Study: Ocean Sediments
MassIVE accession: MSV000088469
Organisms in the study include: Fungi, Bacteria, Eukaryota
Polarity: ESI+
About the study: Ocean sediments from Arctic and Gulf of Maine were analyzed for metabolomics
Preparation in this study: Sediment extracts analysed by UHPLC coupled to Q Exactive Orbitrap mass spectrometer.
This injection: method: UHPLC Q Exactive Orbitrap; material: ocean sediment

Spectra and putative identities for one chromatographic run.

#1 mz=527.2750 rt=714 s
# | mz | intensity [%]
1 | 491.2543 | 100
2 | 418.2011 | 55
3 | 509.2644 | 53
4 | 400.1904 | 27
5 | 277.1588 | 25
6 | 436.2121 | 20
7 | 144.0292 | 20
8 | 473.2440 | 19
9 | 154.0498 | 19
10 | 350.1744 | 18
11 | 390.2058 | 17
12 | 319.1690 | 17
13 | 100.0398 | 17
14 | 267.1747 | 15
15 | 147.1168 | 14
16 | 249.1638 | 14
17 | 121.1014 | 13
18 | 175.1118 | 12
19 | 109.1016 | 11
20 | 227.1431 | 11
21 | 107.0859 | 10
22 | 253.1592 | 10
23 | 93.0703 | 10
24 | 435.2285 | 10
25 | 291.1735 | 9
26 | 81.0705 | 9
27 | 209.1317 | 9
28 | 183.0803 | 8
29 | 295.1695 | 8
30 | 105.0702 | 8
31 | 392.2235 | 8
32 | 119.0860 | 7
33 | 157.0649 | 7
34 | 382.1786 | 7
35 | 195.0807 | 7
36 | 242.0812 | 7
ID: C29H39N2O7+; most likely C29H38N2O7 as [M+H]+. No structure assigned. Confidence 0.93.
Structure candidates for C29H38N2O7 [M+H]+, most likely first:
- 10-epi-hydroxymaltophilin, CCC1CC2CC3C4CC=CC(=O)NCCC(O)C5NC(=O)C(=C(O)C=CC4CC(=O)C3C2(O)C1C)C5=O (0.18)
- other (0.82)

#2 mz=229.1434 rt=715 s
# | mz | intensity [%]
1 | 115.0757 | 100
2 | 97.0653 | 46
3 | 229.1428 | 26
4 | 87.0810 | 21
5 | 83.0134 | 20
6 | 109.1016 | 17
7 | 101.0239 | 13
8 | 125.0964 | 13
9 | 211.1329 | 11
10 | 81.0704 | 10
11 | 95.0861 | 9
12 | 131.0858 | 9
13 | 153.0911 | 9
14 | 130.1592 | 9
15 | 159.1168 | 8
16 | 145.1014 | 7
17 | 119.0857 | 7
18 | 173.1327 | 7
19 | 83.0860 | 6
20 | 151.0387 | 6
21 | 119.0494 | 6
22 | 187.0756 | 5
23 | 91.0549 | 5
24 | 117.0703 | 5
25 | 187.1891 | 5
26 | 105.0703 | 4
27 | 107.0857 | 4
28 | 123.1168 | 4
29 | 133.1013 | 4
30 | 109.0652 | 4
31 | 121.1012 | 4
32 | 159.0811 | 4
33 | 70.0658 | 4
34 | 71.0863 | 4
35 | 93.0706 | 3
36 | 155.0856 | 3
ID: Ion formula C12H21O4+; adduct and structure open. Confidence 0.99.

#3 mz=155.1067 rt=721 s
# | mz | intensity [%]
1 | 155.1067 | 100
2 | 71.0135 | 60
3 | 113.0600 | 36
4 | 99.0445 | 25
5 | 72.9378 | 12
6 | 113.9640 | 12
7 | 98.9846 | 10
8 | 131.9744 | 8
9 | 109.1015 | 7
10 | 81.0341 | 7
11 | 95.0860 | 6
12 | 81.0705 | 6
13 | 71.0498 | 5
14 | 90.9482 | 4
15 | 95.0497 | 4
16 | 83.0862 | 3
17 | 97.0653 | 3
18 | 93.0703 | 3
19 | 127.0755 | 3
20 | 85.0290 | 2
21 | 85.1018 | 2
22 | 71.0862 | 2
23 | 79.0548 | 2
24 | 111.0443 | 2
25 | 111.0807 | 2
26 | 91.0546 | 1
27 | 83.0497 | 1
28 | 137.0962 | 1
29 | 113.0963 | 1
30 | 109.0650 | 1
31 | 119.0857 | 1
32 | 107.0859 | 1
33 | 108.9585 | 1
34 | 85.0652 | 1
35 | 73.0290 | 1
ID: C9H15O2+; most likely C9H14O2 as [M+H]+. No structure assigned. Confidence 0.90.

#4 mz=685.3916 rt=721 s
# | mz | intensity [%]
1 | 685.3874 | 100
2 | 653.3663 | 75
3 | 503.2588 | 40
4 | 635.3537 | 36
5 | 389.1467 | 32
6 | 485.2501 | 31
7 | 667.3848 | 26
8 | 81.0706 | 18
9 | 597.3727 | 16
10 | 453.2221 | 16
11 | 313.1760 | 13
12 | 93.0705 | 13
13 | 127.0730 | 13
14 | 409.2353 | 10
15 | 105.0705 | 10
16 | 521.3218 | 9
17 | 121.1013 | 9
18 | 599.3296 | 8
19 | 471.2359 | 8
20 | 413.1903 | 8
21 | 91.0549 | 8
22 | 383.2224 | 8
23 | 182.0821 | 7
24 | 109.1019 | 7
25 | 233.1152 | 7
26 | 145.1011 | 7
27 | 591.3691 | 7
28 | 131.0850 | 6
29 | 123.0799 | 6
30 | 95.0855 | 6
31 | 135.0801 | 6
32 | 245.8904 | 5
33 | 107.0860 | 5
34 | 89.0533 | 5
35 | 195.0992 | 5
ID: No confident match or formula.

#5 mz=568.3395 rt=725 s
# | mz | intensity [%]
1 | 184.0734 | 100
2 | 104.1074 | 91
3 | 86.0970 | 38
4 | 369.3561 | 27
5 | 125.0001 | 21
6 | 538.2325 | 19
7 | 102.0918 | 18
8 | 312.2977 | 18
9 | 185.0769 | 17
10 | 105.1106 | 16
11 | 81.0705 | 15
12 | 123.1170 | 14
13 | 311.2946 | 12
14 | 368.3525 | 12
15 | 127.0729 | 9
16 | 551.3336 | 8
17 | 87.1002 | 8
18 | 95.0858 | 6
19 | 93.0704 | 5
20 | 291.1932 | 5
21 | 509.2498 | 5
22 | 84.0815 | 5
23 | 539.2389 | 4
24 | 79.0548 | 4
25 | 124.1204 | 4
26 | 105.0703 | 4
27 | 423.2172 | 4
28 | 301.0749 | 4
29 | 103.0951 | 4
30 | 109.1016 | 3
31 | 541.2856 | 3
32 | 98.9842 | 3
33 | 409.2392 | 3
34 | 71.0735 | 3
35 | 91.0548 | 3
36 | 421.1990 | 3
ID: Fragments are those of a lysophosphatidylcholine. Mass fits LPC 22:6, C30H50NO7P, as [M+H]+.

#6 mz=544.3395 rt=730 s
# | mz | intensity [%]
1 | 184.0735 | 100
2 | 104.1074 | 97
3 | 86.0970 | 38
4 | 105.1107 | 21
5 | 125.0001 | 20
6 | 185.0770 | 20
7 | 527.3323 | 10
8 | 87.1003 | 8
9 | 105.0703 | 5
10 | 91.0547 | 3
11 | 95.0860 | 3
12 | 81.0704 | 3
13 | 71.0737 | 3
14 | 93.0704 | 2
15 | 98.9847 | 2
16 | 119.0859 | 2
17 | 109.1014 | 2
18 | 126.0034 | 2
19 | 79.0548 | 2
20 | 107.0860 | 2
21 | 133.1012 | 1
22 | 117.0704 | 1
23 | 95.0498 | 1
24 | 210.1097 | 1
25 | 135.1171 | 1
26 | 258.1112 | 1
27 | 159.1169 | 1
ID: Level 3: LPC 20:4 | C28H50NO7P | [M+H]+.

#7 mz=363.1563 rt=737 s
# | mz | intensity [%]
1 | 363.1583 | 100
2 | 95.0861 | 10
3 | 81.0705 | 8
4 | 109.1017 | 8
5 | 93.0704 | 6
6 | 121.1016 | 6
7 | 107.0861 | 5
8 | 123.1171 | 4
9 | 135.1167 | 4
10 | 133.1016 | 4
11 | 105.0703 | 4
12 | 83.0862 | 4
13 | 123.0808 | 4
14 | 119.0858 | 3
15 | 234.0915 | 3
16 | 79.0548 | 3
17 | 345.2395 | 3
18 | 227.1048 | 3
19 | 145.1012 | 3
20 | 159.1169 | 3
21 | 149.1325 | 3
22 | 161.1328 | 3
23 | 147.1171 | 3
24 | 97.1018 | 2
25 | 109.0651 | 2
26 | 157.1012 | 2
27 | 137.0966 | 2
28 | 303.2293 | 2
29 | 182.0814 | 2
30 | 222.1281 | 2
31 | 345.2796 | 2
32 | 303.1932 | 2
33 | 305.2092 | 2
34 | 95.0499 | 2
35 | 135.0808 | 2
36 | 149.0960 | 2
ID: Formula only (level 4): C21H24O4, [M+Na]+.

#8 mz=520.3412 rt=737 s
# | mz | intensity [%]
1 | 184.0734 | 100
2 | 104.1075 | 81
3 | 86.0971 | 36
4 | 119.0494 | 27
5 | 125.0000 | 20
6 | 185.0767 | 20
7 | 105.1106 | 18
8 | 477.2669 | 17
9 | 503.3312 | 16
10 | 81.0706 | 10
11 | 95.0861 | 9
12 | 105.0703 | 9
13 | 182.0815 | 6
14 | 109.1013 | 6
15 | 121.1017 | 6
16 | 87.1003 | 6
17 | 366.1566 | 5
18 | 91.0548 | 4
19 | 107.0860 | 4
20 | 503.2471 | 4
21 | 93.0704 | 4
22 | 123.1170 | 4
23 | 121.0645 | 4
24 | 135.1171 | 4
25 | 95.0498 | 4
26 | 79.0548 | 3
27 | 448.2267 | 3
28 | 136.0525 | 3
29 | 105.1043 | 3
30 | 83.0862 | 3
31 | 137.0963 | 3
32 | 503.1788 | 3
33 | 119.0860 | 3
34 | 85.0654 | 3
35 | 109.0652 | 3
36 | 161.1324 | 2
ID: lysophosphatidylcholine; LPC 18:2; C26H50NO7P; [M+H]+.

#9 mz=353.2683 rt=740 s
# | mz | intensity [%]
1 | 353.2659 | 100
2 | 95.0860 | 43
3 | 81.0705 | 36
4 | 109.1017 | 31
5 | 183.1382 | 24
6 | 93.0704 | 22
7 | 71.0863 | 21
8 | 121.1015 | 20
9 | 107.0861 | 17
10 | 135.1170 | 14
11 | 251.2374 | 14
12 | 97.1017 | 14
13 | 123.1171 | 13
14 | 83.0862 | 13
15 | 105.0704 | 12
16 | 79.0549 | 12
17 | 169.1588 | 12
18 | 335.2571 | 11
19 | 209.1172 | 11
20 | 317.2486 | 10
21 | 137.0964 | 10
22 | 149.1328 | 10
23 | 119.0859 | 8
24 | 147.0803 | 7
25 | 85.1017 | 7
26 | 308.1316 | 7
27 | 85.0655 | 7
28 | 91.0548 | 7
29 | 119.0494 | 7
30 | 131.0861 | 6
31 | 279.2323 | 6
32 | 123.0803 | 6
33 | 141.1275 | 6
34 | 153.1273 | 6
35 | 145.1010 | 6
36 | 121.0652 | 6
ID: Level 3: related to FA 20:3, with +CH2O2 (+46.0055 Da). That gives C21H36O4 ([M+H]+). The scaffold is a hypothesis.

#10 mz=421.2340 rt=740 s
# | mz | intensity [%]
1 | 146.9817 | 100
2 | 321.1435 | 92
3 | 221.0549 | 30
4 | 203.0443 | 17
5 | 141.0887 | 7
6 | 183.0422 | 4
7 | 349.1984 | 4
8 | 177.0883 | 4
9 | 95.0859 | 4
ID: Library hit: Tri(butoxyethyl)phosphate; C18H39O7P; [M+Na]+; CCCCOCCOP(=O)(OCCOCCCC)OCCOCCCC. (Organic phosphoric acids and derivatives)

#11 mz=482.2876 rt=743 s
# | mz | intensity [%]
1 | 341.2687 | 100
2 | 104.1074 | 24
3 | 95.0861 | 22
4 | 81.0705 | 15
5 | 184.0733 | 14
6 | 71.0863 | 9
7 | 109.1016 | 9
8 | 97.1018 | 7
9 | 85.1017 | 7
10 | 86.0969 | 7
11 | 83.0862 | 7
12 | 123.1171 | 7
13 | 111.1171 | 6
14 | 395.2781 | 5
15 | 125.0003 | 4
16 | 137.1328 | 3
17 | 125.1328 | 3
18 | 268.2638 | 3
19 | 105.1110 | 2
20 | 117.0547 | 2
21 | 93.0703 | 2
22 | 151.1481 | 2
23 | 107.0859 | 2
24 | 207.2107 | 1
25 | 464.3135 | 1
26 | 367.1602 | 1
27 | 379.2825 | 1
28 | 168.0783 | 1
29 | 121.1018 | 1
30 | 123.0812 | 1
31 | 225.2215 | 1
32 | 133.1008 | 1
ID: Ion formula C22H45NO8P+; adduct and structure open. Class: Glycerophospholipids. Confidence 1.00.

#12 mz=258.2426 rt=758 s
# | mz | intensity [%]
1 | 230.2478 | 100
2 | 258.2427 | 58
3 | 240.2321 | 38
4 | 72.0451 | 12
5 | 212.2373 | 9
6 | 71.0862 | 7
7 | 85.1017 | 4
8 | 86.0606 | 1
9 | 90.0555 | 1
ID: C15H32NO2+; most likely C15H31NO2 as [M+H]+. No structure assigned. Confidence 0.93.

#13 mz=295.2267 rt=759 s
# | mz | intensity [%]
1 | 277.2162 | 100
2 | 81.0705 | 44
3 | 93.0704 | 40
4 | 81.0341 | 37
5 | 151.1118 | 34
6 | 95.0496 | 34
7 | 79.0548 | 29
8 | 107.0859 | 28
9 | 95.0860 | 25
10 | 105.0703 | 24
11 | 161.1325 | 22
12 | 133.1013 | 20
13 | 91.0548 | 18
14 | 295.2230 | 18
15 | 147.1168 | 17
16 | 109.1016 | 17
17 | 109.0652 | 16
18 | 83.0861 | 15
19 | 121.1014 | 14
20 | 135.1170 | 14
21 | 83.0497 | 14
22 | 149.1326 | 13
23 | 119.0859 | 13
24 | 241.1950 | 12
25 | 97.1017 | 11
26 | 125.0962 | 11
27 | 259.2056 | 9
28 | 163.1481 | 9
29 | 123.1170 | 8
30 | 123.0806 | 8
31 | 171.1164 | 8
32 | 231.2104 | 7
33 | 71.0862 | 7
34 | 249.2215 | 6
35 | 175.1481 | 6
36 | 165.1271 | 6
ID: Ion formula C18H31O3+; adduct and structure open. Confidence 1.00.

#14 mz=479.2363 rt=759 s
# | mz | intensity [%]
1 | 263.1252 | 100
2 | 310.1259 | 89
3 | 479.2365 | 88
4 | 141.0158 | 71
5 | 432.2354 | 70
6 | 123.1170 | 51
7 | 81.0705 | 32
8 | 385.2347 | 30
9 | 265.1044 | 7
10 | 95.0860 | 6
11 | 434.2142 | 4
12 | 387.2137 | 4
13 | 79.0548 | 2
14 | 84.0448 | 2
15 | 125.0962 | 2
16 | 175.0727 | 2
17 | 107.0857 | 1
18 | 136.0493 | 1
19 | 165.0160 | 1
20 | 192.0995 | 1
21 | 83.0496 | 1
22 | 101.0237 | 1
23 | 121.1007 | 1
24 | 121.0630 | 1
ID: C22H36N2NaO8+; most likely C22H36N2O8 as [M+Na]+. No structure assigned. Class: Prenol lipids. Confidence 0.92.

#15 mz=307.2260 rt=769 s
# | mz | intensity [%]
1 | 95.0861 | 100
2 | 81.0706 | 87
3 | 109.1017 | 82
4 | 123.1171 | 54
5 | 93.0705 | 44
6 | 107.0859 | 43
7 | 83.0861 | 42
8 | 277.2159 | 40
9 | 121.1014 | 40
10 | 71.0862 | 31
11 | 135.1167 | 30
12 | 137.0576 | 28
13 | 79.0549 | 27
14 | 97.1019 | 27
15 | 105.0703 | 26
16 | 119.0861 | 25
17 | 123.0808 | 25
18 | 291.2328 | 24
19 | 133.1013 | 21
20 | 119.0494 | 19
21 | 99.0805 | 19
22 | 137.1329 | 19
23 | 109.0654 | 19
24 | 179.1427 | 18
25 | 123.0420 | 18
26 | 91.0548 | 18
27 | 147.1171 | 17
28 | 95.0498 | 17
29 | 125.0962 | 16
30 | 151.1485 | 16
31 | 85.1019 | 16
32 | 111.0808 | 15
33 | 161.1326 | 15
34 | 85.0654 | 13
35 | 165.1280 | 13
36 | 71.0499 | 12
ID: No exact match. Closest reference: FA 18:4 ([M+H]+ 277.2162), shifted by +30.0106 (+CH2O). Formula C19H30O3, [M+H]+. Treat the relationship as a lead only.

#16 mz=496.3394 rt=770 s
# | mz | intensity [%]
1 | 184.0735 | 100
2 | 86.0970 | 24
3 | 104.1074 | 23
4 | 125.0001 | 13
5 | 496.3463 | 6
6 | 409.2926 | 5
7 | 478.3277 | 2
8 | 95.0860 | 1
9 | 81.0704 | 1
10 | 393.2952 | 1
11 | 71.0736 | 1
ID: lysophosphatidylcholine; LPC 16:0; C24H50NO7P; [M+H]+.

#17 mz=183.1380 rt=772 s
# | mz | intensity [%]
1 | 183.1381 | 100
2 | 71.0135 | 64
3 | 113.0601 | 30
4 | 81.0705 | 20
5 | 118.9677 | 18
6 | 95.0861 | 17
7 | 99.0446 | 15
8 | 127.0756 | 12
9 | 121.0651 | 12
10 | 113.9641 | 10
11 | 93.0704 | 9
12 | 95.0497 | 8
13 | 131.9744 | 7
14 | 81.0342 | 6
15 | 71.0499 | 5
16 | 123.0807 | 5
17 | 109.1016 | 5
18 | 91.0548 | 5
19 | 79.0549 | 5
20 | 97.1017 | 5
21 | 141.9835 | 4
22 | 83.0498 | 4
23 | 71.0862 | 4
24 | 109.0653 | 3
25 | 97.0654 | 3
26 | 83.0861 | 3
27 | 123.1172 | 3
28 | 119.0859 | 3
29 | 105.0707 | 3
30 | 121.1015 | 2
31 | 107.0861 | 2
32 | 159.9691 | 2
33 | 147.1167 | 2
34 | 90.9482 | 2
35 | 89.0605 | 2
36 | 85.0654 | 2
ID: C11H19O2+; most likely C11H18O2 as [M+H]+. No structure assigned. Confidence 0.97.
Structure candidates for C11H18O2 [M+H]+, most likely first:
- 2-hexyl-2,3-dihydropyran-4-one, CCCCCCC1CC(=O)C=CO1 (0.14)
- other (0.86)

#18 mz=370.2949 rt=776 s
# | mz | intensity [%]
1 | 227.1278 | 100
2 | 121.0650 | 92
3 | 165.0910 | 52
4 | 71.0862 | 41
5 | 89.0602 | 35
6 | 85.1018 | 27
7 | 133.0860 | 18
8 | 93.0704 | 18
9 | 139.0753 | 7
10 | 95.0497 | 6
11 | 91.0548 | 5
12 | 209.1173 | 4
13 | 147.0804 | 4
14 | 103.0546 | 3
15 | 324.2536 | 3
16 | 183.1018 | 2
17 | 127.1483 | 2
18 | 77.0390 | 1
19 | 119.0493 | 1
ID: C21H40NO4+; most likely C21H36O4 as [M+NH4]+. No structure assigned. Class: Phenol ethers. Confidence 0.99.
Structure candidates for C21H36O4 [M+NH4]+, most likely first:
- CCCCCCC(C)(C)c1ccc(OCCOCCOCCO)cc1 (0.29)
- other (0.71)
